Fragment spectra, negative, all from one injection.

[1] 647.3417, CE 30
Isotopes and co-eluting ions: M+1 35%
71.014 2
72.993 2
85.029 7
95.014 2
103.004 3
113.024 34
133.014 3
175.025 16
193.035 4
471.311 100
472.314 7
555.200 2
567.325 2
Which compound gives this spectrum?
C35H51O11-; most likely C35H52O11 as [M-H]-. No structure assigned. Confidence 0.91. tR 270 s.
Annotated peaks: 85.029 = C4H5O2-; 113.024 = C5H5O3-; 175.025 = C6H7O6-; 471.311 = C29H43O5-

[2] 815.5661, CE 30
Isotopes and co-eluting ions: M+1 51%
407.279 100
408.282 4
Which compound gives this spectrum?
Ion formula C48H79O10-; adduct and structure open. Class: Steroids and steroid derivatives. Confidence 0.98. tR 272 s.
Annotated peaks: 407.279 = C24H39O5-

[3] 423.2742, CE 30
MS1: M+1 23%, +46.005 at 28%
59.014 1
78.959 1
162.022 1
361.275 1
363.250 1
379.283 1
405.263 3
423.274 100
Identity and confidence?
Ion formula C24H39O6-; adduct and structure open. Confidence 1.00. tR 272 s.
Annotated peaks: 59.014 = C2H3O2-; 361.275 = C23H37O3- (CH2O3 lost); 405.263 = C24H37O5- (H2O lost); 423.274 = C24H39O6- (precursor)

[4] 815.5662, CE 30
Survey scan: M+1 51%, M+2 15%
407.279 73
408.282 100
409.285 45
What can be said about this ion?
Ion formula C48H79O10-; adduct and structure open. Class: Steroids and steroid derivatives. Confidence 0.91. tR 273 s.
Annotated peaks: 407.279 = C24H39O5-; 408.282 = C31H36-•

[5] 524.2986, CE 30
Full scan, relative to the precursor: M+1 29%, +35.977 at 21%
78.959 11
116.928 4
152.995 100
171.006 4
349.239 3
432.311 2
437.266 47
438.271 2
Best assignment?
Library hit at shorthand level: LPS 18:0 | C24H48NO9P | [M-H]-. Belongs to lysophosphatidylserine. tR 274 s.
Annotated peaks: 78.959 = O3P-; 152.995 = C3H6O5P-; 171.006 = C3H8O6P-; 437.266 = C21H42O7P- (C3H5NO2 lost)

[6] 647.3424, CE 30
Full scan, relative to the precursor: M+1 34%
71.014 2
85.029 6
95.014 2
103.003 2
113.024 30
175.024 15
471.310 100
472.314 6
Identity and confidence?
C35H51O11-; most likely C35H52O11 as [M-H]-. No structure assigned. Confidence 0.91. tR 274 s.
Annotated peaks: 85.029 = C4H5O2-; 113.024 = C5H5O3-; 175.024 = C6H7O6-; 471.310 = C29H43O5-

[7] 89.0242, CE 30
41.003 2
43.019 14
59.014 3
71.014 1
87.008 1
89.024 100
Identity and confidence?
Ion formula C3H5O3-; adduct and structure open. Confidence 1.00. tR 274 s.
Annotated peaks: 41.003 = C2HO- (CH4O2 lost); 43.019 = C2H3O- (CH2O2 lost); 59.014 = C2H3O2- (CH2O lost); 71.014 = C3H3O2- (H2O lost); 89.024 = C3H5O3- (precursor)

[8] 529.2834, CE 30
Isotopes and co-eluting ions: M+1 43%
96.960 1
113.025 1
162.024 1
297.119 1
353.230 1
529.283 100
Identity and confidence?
Not annotated. tR 276 s.

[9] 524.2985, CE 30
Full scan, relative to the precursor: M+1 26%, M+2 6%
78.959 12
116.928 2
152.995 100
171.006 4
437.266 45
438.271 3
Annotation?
[M-H]- of LPS 18:0, C24H48NO9P; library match, given at the level the spectrum supports. Branching and the place of the chain on the backbone are not determined. (lysophosphatidylserine). tR 278 s.
Annotated peaks: 78.959 = O3P-; 152.995 = C3H6O5P-; 171.006 = C3H8O6P-; 437.266 = C21H42O7P- (C3H5NO2 lost)

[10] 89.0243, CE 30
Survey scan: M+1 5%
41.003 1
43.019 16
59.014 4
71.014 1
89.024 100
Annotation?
Ion formula C3H5O3-; adduct and structure open. Confidence 1.00. tR 278 s.
Annotated peaks: 41.003 = C2HO- (CH4O2 lost); 43.019 = C2H3O- (CH2O2 lost); 59.014 = C2H3O2- (CH2O lost); 71.014 = C3H3O2- (H2O lost); 89.024 = C3H5O3- (precursor)

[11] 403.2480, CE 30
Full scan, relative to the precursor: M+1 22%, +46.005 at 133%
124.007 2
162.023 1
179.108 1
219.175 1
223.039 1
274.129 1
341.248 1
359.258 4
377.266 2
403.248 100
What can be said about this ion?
C24H35O5-; most likely C24H36O5 as [M-H]-. No structure assigned. Class: Steroids and steroid derivatives. Confidence 0.95. tR 278 s.
Chance of each structure for C24H36O5 [M-H]-: 0.09 3alpha,11-Dihydroxy-12-oxo-5beta-chol-9(11)-en-24-oic Acid, CC(CCC(=O)O)C1CCC2C3CCC4CC(O)CCC4(C)C3=C(O)C(=O)C12C; 0.05 7beta-hydroxy-3,12-dioxo-5beta-cholan-24-oate, CC(CCC(=O)O)C1CCC2C3C(O)CC4CC(=O)CCC4(C)C3CC(=O)C12C; 0.04 6,7-diketolithocholic acid, CC(CCC(=O)O)C1CCC2C3C(=O)C(=O)C4CC(O)CCC4(C)C3CCC12C; 0.04 CC(CCC(=O)O)C1CCC2C3CC(=O)C4CC(O)CCC4(C)C3CC(=O)C12C (in silico); 0.03 CC(CCC(=O)O)C1CCC2C3CCC4=C(O)C(=O)CCC4(C)C3CC(O)C12C; 0.75 something else
Annotated peaks: 179.108 = C11H15O2-; 219.175 = C15H23O-; 341.248 = C23H33O2- (CH2O3 lost); 359.258 = C23H35O3- (CO2 lost); 403.248 = C24H35O5- (precursor)

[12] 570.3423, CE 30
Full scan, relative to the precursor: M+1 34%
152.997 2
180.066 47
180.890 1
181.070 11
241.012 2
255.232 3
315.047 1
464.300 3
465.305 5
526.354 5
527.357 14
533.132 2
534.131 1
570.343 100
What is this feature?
[M-H]- of C33H49NO7: Tyr-CA, CC(CCC(=O)NC(Cc1ccc(O)cc1)C(=O)O)C1CCC2C3C(O)CC4CC(O)CCC4(C)C3CC(O)C12C, or an isomer much like it. Class: Steroids and steroid derivatives. Confidence 0.95. tR 279 s.
Chance of each structure for C33H49NO7 [M-H]-: 0.16 Tyr-CA, CC(CCC(=O)NC(Cc1ccc(O)cc1)C(=O)O)C1CCC2C3C(O)CC4CC(O)CCC4(C)C3CC(O)C12C; 0.04 Tyr-aMCA, CC(CCC(=O)NC(Cc1ccc(O)cc1)C(=O)O)C1CCC2C3C(O)C(O)C4CC(O)CCC4(C)C3CCC12C (in silico); 0.80 something else
Annotated peaks: 180.066 = C9H10NO3-; 255.232 = C16H31O2-; 464.300 = C26H42NO6-; 526.354 = C32H48NO5- (CO2 lost); 570.343 = C33H48NO7- (precursor)

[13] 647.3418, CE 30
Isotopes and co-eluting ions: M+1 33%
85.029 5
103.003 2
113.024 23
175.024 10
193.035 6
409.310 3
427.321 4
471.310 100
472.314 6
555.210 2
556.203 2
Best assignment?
C35H51O11-; most likely C35H52O11 as [M-H]-. No structure assigned. Confidence 0.91. tR 282 s.
Annotated peaks: 85.029 = C4H5O2-; 113.024 = C5H5O3-; 175.024 = C6H7O6-; 193.035 = C6H9O7-; 427.321 = C28H43O3-; 471.310 = C29H43O5-

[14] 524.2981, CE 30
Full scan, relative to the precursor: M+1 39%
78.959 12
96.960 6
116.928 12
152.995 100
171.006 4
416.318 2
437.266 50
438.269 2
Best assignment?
Lipid LPS 18:0 (C24H48NO9P, [M-H]-), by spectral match. Class: lysophosphatidylserine. tR 282 s.
Annotated peaks: 78.959 = O3P-; 152.995 = C3H6O5P-; 171.006 = C3H8O6P-; 437.266 = C21H42O7P- (C3H5NO2 lost)

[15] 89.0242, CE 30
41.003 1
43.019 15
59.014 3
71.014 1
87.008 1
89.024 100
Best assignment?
Ion formula C3H5O3-; adduct and structure open. Confidence 1.00. tR 283 s.
Annotated peaks: 41.003 = C2HO- (CH4O2 lost); 43.019 = C2H3O- (CH2O2 lost); 59.014 = C2H3O2- (CH2O lost); 71.014 = C3H3O2- (H2O lost); 89.024 = C3H5O3- (precursor)

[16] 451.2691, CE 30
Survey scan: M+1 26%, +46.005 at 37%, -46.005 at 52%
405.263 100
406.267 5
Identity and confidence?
Ion formula C25H39O7-; adduct and structure open. Class: Steroids and steroid derivatives. Confidence 1.00. tR 284 s.
Annotated peaks: 405.263 = C24H37O5- (CH2O2 lost)

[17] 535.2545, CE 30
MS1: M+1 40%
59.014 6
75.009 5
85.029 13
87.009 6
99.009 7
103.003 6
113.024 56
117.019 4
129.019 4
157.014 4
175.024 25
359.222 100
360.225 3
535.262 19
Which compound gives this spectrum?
Ion formula C28H39O10-; adduct and structure open. Confidence 0.97. tR 285 s.
Annotated peaks: 59.014 = C2H3O2-; 75.009 = C2H3O3-; 85.029 = C4H5O2-; 87.009 = C3H3O3-; 99.009 = C4H3O3-; 103.003 = C3H3O4-; 113.024 = C5H5O3-; 175.024 = C6H7O6-; 359.222 = C22H31O4-

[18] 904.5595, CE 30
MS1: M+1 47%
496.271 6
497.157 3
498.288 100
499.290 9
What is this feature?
Unknown. tR 286 s.

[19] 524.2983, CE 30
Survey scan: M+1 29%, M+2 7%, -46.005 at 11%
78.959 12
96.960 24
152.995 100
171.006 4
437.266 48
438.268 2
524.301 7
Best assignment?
Lipid LPS 18:0 (C24H48NO9P, [M-H]-), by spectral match. Belongs to lysophosphatidylserine. tR 287 s.
Annotated peaks: 78.959 = O3P-; 152.995 = C3H6O5P-; 171.006 = C3H8O6P-; 437.266 = C21H42O7P- (C3H5NO2 lost); 524.301 = C24H47NO9P- (precursor)

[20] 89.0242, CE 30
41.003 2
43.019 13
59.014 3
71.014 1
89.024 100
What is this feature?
Ion formula C3H5O3-; adduct and structure open. Confidence 1.00. tR 287 s.
Annotated peaks: 41.003 = C2HO- (CH4O2 lost); 43.019 = C2H3O- (CH2O2 lost); 59.014 = C2H3O2- (CH2O lost); 71.014 = C3H3O2- (H2O lost); 89.024 = C3H5O3- (precursor)

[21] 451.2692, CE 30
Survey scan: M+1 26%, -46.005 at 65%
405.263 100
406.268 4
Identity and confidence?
Ion formula C25H39O7-; adduct and structure open. Class: Steroids and steroid derivatives. Confidence 1.00. tR 289 s.
Annotated peaks: 405.263 = C24H37O5- (CH2O2 lost)

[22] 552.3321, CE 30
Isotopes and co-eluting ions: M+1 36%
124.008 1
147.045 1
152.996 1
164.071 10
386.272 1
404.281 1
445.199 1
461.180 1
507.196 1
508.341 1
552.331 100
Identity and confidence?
C33H46NO6-; most likely C33H47NO6 as [M-H]-. No structure assigned. Class: Steroids and steroid derivatives. Confidence 0.98. tR 290 s.
Chance of each structure for C33H47NO6 [M-H]-: 0.12 CC(CCC(=O)NC(Cc1ccccc1)C(=O)O)C1CCC2C3C(=O)C(O)C4CC(O)CCC4(C)C3CCC12C (in silico); 0.09 CC(CCC(=O)NC(Cc1ccccc1)C(=O)O)C1CCC2C3C(O)CC4CC(O)CCC4(C)C3CC(=O)C12C (in silico); 0.79 something else
Annotated peaks: 147.045 = C9H7O2-; 164.071 = C9H10NO2-; 404.281 = C24H38NO4-; 508.341 = C32H46NO4- (CO2 lost); 552.331 = C33H46NO6- (precursor)

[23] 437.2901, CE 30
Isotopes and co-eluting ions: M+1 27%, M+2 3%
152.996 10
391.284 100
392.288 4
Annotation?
Ion formula C25H41O6-; adduct and structure open. Class: Steroids and steroid derivatives. Confidence 1.00. tR 291 s.
Annotated peaks: 391.284 = C24H39O4- (CH2O2 lost)

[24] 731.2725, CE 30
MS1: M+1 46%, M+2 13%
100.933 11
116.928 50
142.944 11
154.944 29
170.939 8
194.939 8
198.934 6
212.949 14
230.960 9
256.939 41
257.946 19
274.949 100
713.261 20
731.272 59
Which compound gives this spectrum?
Unknown. tR 291 s.

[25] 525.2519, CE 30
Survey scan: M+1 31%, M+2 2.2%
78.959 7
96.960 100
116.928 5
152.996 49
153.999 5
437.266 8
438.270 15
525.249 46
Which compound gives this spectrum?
No annotation. tR 291 s.

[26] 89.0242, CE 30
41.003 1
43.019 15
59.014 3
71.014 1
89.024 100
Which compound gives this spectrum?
Ion formula C3H5O3-; adduct and structure open. Confidence 1.00. tR 292 s.
Annotated peaks: 41.003 = C2HO- (CH4O2 lost); 43.019 = C2H3O- (CH2O2 lost); 59.014 = C2H3O2- (CH2O lost); 71.014 = C3H3O2- (H2O lost); 89.024 = C3H5O3- (precursor)

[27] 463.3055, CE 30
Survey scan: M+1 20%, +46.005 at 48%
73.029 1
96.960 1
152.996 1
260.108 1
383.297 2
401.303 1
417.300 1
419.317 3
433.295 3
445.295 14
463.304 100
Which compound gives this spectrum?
Ion formula C27H43O6-; adduct and structure open. Class: Steroids and steroid derivatives. Confidence 0.99. tR 292 s.
Annotated peaks: 73.029 = C3H5O2-; 417.300 = C26H41O4- (CH2O2 lost); 433.295 = C26H41O5- (CH2O lost); 445.295 = C27H41O5- (H2O lost); 463.304 = C27H43O6- (precursor)

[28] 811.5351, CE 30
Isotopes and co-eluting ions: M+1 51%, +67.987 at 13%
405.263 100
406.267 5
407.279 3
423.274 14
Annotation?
Ion formula C48H75O10-; adduct and structure open. Class: Steroids and steroid derivatives. Confidence 0.98. tR 293 s.
Annotated peaks: 405.263 = C24H37O5-; 423.274 = C24H39O6-

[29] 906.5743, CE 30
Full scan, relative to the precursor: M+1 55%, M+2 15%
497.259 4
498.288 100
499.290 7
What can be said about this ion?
No annotation. tR 294 s.

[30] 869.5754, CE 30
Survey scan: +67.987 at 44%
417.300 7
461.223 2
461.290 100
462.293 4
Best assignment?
Unassigned. tR 296 s.

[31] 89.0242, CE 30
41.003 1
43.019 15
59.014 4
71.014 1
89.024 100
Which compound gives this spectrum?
Ion formula C3H5O3-; adduct and structure open. Confidence 1.00. tR 296 s.
Annotated peaks: 41.003 = C2HO- (CH4O2 lost); 43.019 = C2H3O- (CH2O2 lost); 59.014 = C2H3O2- (CH2O lost); 71.014 = C3H3O2- (H2O lost); 89.024 = C3H5O3- (precursor)

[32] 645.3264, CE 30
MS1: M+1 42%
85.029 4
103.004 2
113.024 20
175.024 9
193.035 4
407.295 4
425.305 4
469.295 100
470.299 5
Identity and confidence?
C35H49O11-; most likely C35H50O11 as [M-H]-. No structure assigned. Confidence 0.94. tR 296 s.
Annotated peaks: 85.029 = C4H5O2-; 113.024 = C5H5O3-; 175.024 = C6H7O6-; 193.035 = C6H9O7-; 425.305 = C28H41O3-; 469.295 = C29H41O5-

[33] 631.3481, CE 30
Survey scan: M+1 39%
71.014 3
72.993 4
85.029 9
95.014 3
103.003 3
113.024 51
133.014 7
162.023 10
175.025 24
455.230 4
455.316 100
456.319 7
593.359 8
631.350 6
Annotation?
Ion formula C35H51O10-; adduct and structure open. Confidence 0.97. tR 297 s.
Annotated peaks: 85.029 = C4H5O2-; 113.024 = C5H5O3-; 133.014 = C4H5O5-; 175.025 = C6H7O6-; 455.316 = C29H43O4-; 631.350 = C35H51O10- (precursor)

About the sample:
Species: Mus musculus
Instrument: Thermo Orbitrap Exploris 120
Preparation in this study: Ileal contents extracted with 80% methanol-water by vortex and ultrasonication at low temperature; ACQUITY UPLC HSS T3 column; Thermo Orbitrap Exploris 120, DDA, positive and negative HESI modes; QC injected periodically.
Run details: strain: C57BL/6J; material: ileal contents; time: 8 weeks; extract: 80% methanol-water; treatment: saline control (gavage); dose: 0 mg/kg
Data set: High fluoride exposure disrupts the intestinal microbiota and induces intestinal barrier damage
